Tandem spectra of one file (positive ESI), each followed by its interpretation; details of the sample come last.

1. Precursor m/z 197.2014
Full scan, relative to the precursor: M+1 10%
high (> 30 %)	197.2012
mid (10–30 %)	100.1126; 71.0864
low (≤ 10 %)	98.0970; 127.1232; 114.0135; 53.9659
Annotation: Composition C12H25N2+; not identified further. Confidence 0.99. It comes off at 3.0 min.
Fragment ions: 71.0864: C5H11+; 98.0970: C6H12N+ (C6H13N lost); 100.1126: C6H14N+ (C6H11N lost); 127.1232: C7H15N2+ (C5H10 lost); 197.2012: C12H25N2+ (precursor)

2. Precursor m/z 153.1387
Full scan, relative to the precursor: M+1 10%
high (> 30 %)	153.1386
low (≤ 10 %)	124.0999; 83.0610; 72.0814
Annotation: Composition C9H17N2+; not identified further. Confidence 0.98. It comes off at 3.0 min.
Fragment ions: 72.0814: C4H10N+ (C5H7N lost); 83.0610: C4H7N2+ (C5H10 lost); 153.1386: C9H17N2+ (precursor)

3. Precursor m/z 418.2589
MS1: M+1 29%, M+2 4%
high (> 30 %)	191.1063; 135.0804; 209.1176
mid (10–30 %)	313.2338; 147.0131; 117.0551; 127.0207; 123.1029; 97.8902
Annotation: Ion C24H36NO5+, likely [M+NH4]+ of C24H32O5; structure open. Confidence 0.95. It comes off at 3.0 min.
Candidates for C24H32O5 [M+NH4]+, with the chance of each: 0.27 CCCOCC(O)COc1ccc(C(C)(C)c2ccc(OCC3CO3)cc2)cc1; 0.16 CC(C)OCC(O)COc1ccc(C(C)(C)c2ccc(OCC3CO3)cc2)cc1 (in silico); 0.57 none of these
Fragment ions: 117.0551: C5H9O3+; 135.0804: C9H11O+; 191.1063: C12H15O2+; 209.1176: C12H17O3+

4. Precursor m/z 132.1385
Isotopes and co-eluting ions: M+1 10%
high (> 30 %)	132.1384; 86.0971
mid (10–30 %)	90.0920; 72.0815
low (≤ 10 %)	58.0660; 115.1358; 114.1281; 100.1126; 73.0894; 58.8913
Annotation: Composition C7H18NO+; not identified further. Likely class: Organonitrogen compounds. Confidence 1.00. It comes off at 3.0 min.
Fragment ions: 58.0660: C3H8N+ (C4H10O lost); 72.0815: C4H10N+ (C3H8O lost); 86.0971: C5H12N+ (C2H6O lost); 90.0920: C4H12NO+ (C3H6 lost); 100.1126: C6H14N+ (CH4O lost); 114.1281: C7H16N+ (H2O lost); 132.1384: C7H18NO+ (precursor)

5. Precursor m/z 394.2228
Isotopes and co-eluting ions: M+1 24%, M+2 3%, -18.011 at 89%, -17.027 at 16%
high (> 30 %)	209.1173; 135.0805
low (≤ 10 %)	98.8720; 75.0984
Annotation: Bisphenol A bis(2,3-dihydroxypropyl) ether, CC(C)(c1ccc(OCC(O)CO)cc1)c1ccc(OCC(O)CO)cc1; C21H28O6, [M+NH4]+. No standard was run. Likely class: Benzene and substituted derivatives. Confidence 0.90. It comes off at 3.0 min.
Candidates for C21H28O6 [M+NH4]+, with the chance of each: 0.90 Bisphenol A bis(2,3-dihydroxypropyl) ether, CC(C)(c1ccc(OCC(O)CO)cc1)c1ccc(OCC(O)CO)cc1; 0.10 none of these
Fragment ions: 135.0805: C9H11O+; 209.1173: C12H17O3+ from *C(C)(C)c1ccc(OCC(O)CO)cc1

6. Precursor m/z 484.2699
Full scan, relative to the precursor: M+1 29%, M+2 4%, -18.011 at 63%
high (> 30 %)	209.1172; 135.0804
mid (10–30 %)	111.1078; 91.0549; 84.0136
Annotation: Ion C28H38NO6+, likely [M+NH4]+ of C28H34O6; structure open. Likely class: Benzene and substituted derivatives. Confidence 0.98. It comes off at 3.1 min.
Candidates for C28H34O6 [M+NH4]+, with the chance of each: 0.22 CC(C)(c1ccc(OCC(O)CO)cc1)c1ccc(OCC(O)COCc2ccccc2)cc1 (in silico); 0.78 none of these
Fragment ions: 91.0549: C7H7+; 135.0804: C9H11O+; 209.1172: C12H17O3+

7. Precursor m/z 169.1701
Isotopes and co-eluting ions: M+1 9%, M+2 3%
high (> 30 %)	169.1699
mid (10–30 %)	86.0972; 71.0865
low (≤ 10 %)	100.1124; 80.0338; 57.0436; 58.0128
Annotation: Composition C10H21N2+; not identified further. Confidence 0.95. It comes off at 3.1 min.
Fragment ions: 71.0865: C5H11+ (C5H10N2 lost); 86.0972: C5H12N+ (C5H9N lost); 100.1124: C6H14N+ (C4H7N lost); 169.1699: C10H21N2+ (precursor)

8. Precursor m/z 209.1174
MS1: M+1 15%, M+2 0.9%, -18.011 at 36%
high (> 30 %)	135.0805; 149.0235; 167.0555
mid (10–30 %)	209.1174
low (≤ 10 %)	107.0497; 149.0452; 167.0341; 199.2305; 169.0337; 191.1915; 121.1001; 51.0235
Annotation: Composition C12H17O3+; not identified further. Possibly formed in the source. Confidence 0.99. It comes off at 3.1 min.
Fragment ions: 107.0497: C7H7O+; 135.0805: C9H11O+ (C3H6O2 lost); 209.1174: C12H17O3+ (precursor)

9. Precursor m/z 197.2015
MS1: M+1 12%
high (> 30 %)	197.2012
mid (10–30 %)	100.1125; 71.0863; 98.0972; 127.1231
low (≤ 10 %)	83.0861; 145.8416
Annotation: Composition C12H25N2+; not identified further. Confidence 0.99. It comes off at 3.1 min.
Fragment ions: 71.0863: C5H11+; 83.0861: C6H11+; 98.0972: C6H12N+ (C6H13N lost); 100.1125: C6H14N+ (C6H11N lost); 127.1231: C7H15N2+ (C5H10 lost); 197.2012: C12H25N2+ (precursor)

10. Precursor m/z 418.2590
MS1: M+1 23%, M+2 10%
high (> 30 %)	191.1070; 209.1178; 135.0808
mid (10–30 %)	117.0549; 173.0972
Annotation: Composition C24H36NO5+; not identified further. Confidence 1.00. It comes off at 3.1 min.
Fragment ions: 117.0549: C5H9O3+; 135.0808: C9H11O+; 173.0972: C12H13O+; 191.1070: C12H15O2+; 209.1178: C12H17O3+

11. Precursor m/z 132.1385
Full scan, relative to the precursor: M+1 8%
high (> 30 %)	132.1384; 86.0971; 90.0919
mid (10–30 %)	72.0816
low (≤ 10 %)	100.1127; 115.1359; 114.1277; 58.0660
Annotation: Composition C7H18NO+; not identified further. Likely class: Organonitrogen compounds. Confidence 1.00. It comes off at 3.2 min.
Fragment ions: 58.0660: C3H8N+ (C4H10O lost); 72.0816: C4H10N+ (C3H8O lost); 86.0971: C5H12N+ (C2H6O lost); 90.0919: C4H12NO+ (C3H6 lost); 100.1127: C6H14N+ (CH4O lost); 114.1277: C7H16N+ (H2O lost); 132.1384: C7H18NO+ (precursor)

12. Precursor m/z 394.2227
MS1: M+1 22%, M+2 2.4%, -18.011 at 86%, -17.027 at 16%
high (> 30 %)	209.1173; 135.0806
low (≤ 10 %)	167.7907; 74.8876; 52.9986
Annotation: Bisphenol A bis(2,3-dihydroxypropyl) ether, CC(C)(c1ccc(OCC(O)CO)cc1)c1ccc(OCC(O)CO)cc1; C21H28O6, [M+NH4]+. No standard was run. Likely class: Benzene and substituted derivatives. Confidence 0.90. It comes off at 3.2 min.
Candidates for C21H28O6 [M+NH4]+, with the chance of each: 0.90 Bisphenol A bis(2,3-dihydroxypropyl) ether, CC(C)(c1ccc(OCC(O)CO)cc1)c1ccc(OCC(O)CO)cc1; 0.10 none of these
Fragment ions: 135.0806: C9H11O+; 209.1173: C12H17O3+ from *C(C)(C)c1ccc(OCC(O)CO)cc1

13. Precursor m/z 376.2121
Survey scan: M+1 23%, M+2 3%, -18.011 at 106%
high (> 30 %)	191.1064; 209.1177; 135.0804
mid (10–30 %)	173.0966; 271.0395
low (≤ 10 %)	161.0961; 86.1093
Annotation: C21H26O5, seen as [M+NH4]+. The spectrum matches Bisphenol A (2,3-dihydroxypropyl) glycidyl ether, C(O)(CO)COc1ccc(C(C)(C)c2ccc(OCC3CO3)cc2)cc1 (MSI level 2). It comes off at 3.2 min.
Fragment ions: 135.0804: C9H11O+; 161.0961: C11H13O+; 173.0966: C12H13O+; 191.1064: C12H15O2+ from *C(C)(C)c1ccc(OCC2CO2)cc1; 209.1177: C12H17O3+ from *C(C)(C)c1ccc(OCC(O)CO)cc1

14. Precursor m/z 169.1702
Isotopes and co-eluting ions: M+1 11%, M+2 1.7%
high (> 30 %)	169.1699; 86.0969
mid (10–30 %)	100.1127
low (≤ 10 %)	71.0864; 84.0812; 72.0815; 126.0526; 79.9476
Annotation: Composition C10H21N2+; not identified further. Confidence 0.99. It comes off at 3.2 min.
Fragment ions: 71.0864: C5H11+ (C5H10N2 lost); 72.0815: C4H10N+ (C6H11N lost); 84.0812: C5H10N+ (C5H11N lost); 86.0969: C5H12N+ (C5H9N lost); 100.1127: C6H14N+ (C4H7N lost); 169.1699: C10H21N2+ (precursor)

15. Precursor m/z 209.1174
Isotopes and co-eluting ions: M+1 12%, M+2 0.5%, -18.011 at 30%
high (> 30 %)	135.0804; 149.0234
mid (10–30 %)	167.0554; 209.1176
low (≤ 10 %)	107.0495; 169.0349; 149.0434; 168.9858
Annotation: Composition C12H17O3+; not identified further. Possibly formed in the source. Confidence 0.99. It comes off at 3.3 min.
Fragment ions: 107.0495: C7H7O+; 135.0804: C9H11O+ (C3H6O2 lost); 209.1176: C12H17O3+ (precursor)

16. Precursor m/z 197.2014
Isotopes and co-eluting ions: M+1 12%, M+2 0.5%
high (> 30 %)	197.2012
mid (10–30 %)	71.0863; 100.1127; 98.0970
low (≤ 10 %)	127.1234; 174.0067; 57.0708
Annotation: Composition C12H25N2+; not identified further. Confidence 0.99. It comes off at 3.3 min.
Fragment ions: 57.0708: C4H9+; 71.0863: C5H11+; 98.0970: C6H12N+ (C6H13N lost); 100.1127: C6H14N+ (C6H11N lost); 127.1234: C7H15N2+ (C5H10 lost); 197.2012: C12H25N2+ (precursor)

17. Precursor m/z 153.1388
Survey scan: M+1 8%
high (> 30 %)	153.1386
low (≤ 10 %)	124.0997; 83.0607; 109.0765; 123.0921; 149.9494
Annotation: Composition C9H17N2+; not identified further. Confidence 0.99. It comes off at 3.3 min.
Fragment ions: 83.0607: C4H7N2+ (C5H10 lost); 109.0765: C6H9N2+ (C3H8 lost); 123.0921: C7H11N2+ (C2H6 lost); 153.1386: C9H17N2+ (precursor)

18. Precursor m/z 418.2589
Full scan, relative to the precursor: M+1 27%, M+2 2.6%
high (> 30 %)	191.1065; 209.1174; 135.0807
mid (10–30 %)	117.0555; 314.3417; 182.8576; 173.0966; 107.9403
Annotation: Ion C24H36NO5+, likely [M+NH4]+ of C24H32O5; structure open. Likely class: Benzene and substituted derivatives. Confidence 0.98. It comes off at 3.3 min.
Candidates for C24H32O5 [M+NH4]+, with the chance of each: 0.27 CCCOCC(O)COc1ccc(C(C)(C)c2ccc(OCC3CO3)cc2)cc1; 0.16 CC(C)OCC(O)COc1ccc(C(C)(C)c2ccc(OCC3CO3)cc2)cc1 (in silico); 0.57 none of these
Fragment ions: 117.0555: C5H9O3+; 135.0807: C9H11O+; 173.0966: C12H13O+; 191.1065: C12H15O2+; 209.1174: C12H17O3+

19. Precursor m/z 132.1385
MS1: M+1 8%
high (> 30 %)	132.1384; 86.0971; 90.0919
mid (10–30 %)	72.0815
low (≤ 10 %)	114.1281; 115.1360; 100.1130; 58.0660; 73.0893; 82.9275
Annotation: Composition C7H18NO+; not identified further. Likely class: Organonitrogen compounds. Confidence 1.00. It comes off at 3.3 min.
Fragment ions: 58.0660: C3H8N+ (C4H10O lost); 72.0815: C4H10N+ (C3H8O lost); 86.0971: C5H12N+ (C2H6O lost); 90.0919: C4H12NO+ (C3H6 lost); 100.1130: C6H14N+ (CH4O lost); 114.1281: C7H16N+ (H2O lost); 132.1384: C7H18NO+ (precursor)

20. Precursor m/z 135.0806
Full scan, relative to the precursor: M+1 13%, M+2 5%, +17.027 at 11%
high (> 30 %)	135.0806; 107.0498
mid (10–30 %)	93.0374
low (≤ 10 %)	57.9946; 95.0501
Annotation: Composition C9H11O+; not identified further. Confidence 1.00. It comes off at 3.3 min.
Candidates, with the chance of each: 0.15 1-phenoxypropan-2-ol, CC(O)COc1ccccc1 as [M+H-H2O]+; 0.05 anol, CC=Cc1ccc(O)cc1 as [M+H]+; 0.80 none of these
Fragment ions: 95.0501: C6H7O+ (C3H4 lost); 107.0498: C7H7O+ (C2H4 lost); 135.0806: C9H11O+ (precursor)

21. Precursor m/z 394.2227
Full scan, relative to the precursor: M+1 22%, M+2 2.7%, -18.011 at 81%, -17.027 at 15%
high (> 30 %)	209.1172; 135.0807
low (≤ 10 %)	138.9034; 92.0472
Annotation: Bisphenol A bis(2,3-dihydroxypropyl) ether, CC(C)(c1ccc(OCC(O)CO)cc1)c1ccc(OCC(O)CO)cc1; C21H28O6, [M+NH4]+. No standard was run. Likely class: Benzene and substituted derivatives. Confidence 0.90. It comes off at 3.3 min.
Candidates for C21H28O6 [M+NH4]+, with the chance of each: 0.90 Bisphenol A bis(2,3-dihydroxypropyl) ether, CC(C)(c1ccc(OCC(O)CO)cc1)c1ccc(OCC(O)CO)cc1; 0.10 none of these
Fragment ions: 135.0807: C9H11O+; 209.1172: C12H17O3+ from *C(C)(C)c1ccc(OCC(O)CO)cc1

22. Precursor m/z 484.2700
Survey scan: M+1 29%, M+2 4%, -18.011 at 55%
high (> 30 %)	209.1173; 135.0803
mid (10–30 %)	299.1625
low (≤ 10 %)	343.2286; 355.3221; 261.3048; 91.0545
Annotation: Ion C28H38NO6+, likely [M+NH4]+ of C28H34O6; structure open. Likely class: Benzene and substituted derivatives. Confidence 0.98. It comes off at 3.4 min.
Candidates for C28H34O6 [M+NH4]+, with the chance of each: 0.22 CC(C)(c1ccc(OCC(O)CO)cc1)c1ccc(OCC(O)COCc2ccccc2)cc1 (in silico); 0.78 none of these
Fragment ions: 91.0545: C7H7+; 135.0803: C9H11O+; 209.1173: C12H17O3+; 343.2286: C22H31O3+

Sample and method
Organism or sample type: Homo sapiens
Instrument: Thermo Scientific Q Exactive Orbitrap
This injection: time: run-in end (before transplantation); material: cerebrospinal fluid; method: lipidomics positive mode; clinical group: secondary progressive multiple sclerosis; treatment: intracerebroventricular transplantation of allogeneic neural stem cells; time group: REND
Title: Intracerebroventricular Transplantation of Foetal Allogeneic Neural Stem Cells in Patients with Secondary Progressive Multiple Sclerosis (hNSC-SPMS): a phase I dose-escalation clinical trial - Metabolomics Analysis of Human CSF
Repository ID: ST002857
